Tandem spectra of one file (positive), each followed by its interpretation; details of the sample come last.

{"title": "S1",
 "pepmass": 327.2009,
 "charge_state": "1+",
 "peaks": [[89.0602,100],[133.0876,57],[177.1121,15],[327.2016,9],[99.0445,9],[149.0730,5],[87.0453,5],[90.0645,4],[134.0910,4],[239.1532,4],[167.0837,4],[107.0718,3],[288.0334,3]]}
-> The ion is C14H31O8+. Likely class: Organooxygen compounds. (p = 1.00). tR 113 s.
Annotated peaks: 327.2016: C14H31O8+ precursor | 177.1121: C8H17O4+ | 99.0445: C5H7O2+ | 89.0602: C4H9O2+ | 87.0453: C4H7O2+

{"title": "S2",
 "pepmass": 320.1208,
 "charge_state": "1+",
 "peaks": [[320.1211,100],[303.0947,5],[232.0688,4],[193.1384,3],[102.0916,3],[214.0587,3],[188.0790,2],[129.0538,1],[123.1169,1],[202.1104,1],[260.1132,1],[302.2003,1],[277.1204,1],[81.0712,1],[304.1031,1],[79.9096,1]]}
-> Likely formula C13H19N3O5 ([M+Na]+, ion C13H19N3NaO5+). (p = 0.92). tR 127 s.
Annotated peaks: 320.1211: C13H19N3NaO5+ precursor | 303.0947: C13H16N2NaO5+ (loss of NH3) | 232.0688: C9H11N3NaO3+ (loss of C4H8O2) | 214.0587: C9H9N3NaO2+ | 188.0790: C8H11N3NaO+ | 123.1169: C9H15+ | 102.0916: C5H12NO+ | 81.0712: C6H9+

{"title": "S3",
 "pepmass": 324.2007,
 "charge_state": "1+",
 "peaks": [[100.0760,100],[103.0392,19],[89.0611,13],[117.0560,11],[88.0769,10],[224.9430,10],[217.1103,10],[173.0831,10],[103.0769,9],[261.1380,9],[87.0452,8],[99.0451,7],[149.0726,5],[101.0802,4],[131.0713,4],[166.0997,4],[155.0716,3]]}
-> The ion is C14H30NO7+. (p = 0.95). tR 128 s.
Annotated peaks: 117.0560: C5H9O3+ | 103.0769: C5H11O2+ | 103.0392: C4H7O3+ | 99.0451: C5H7O2+ | 89.0611: C4H9O2+ | 87.0452: C4H7O2+

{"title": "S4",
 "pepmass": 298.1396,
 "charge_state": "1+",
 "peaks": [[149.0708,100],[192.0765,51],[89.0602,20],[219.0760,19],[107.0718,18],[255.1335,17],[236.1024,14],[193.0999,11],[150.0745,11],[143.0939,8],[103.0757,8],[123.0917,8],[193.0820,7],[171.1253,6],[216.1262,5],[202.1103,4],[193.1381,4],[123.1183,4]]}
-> Likely formula C13H19N3O5 ([M+H]+, ion C13H20N3O5+). (p = 0.98). tR 129 s.
Annotated peaks: 255.1335: C12H19N2O4+ (loss of HNCO) | 236.1024: C11H14N3O3+ (loss of C2H6O2) | 219.0760: C11H11N2O3+ (loss of C2H9NO2) | 192.0765: C9H10N3O2+ | 149.0708: C8H9N2O+ | 123.1183: C9H15+ | 123.0917: C7H11N2+ | 107.0718: C4H11O3+ | 103.0757: C5H11O2+ | 89.0602: C4H9O2+

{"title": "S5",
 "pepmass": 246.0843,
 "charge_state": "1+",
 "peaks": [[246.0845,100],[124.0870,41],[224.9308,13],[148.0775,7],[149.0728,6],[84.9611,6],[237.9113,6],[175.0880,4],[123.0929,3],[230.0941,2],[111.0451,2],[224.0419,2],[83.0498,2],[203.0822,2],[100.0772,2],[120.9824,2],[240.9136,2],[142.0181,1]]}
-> The ion is C10H13N3NaO3+. Another ion of the same compound would help confirm this. (p = 0.98). tR 131 s.
Annotated peaks: 246.0845: C10H13N3NaO3+ precursor | 175.0880: C10H11N2O+ (loss of H2NNaO2) | 149.0728: C8H9N2O+ (loss of C2H4NNaO2) | 148.0775: C9H10NO+ (loss of CH3N2NaO2) | 124.0870: C6H10N3+ | 123.0929: C7H11N2+ | 111.0451: C6H7O2+ | 100.0772: C5H10NO+ | 83.0498: C5H7O+

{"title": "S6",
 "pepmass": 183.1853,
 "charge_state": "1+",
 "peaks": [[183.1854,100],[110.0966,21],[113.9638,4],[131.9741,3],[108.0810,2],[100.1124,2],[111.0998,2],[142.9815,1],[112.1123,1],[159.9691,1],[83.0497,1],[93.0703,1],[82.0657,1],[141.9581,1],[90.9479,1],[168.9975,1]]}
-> Likely formula C11H22N2 ([M+H]+, ion C11H23N2+). (p = 0.95). tR 146 s.
Annotated peaks: 183.1854: C11H23N2+ precursor | 112.1123: C7H14N+ (loss of C4H9N) | 110.0966: C7H12N+ (loss of C4H11N) | 100.1124: C6H14N+ (loss of C5H9N) | 93.0703: C7H9+ (loss of C4H14N2)

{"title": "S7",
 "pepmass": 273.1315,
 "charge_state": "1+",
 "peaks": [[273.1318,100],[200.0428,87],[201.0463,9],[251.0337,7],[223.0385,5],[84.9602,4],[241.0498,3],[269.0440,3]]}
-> Likely formula C12H18N4O2 ([M+Na]+, ion C12H18N4NaO2+). Another ion of the same compound would help confirm this. (p = 0.91). tR 153 s.
Annotated peaks: 273.1318: C12H18N4NaO2+ precursor | 200.0428: C8H7N3NaO2+ (loss of C4H11N)

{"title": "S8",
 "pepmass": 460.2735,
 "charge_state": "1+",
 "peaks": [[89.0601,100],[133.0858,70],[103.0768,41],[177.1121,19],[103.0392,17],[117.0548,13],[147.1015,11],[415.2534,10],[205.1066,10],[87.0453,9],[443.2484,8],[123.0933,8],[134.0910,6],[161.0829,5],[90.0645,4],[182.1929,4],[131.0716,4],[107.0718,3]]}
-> Likely formula C19H38O11 ([M+NH4]+, ion C19H42NO11+). (p = 0.98). tR 155 s.
Candidates for C19H38O11 [M+NH4]+, with the chance of each: O=C(O)CCOCCOCCOCCOCCOCCOCCOCCOCCO, p=0.11 | COC(=O)COCCOCCOCCOCCOCCOCCOCCOCCO, p=0.09 | none of these, p=0.80
Annotated peaks: 443.2484: C19H39O11+ (loss of NH3) | 415.2534: C18H39O10+ (loss of CH3NO) | 205.1066: C9H17O5+ | 177.1121: C8H17O4+ | 147.1015: C7H15O3+ | 117.0548: C5H9O3+ | 103.0768: C5H11O2+ | 103.0392: C4H7O3+ | 89.0601: C4H9O2+ | 87.0453: C4H7O2+

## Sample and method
Species: Homo sapiens
Acquired on: Q Exactive
Study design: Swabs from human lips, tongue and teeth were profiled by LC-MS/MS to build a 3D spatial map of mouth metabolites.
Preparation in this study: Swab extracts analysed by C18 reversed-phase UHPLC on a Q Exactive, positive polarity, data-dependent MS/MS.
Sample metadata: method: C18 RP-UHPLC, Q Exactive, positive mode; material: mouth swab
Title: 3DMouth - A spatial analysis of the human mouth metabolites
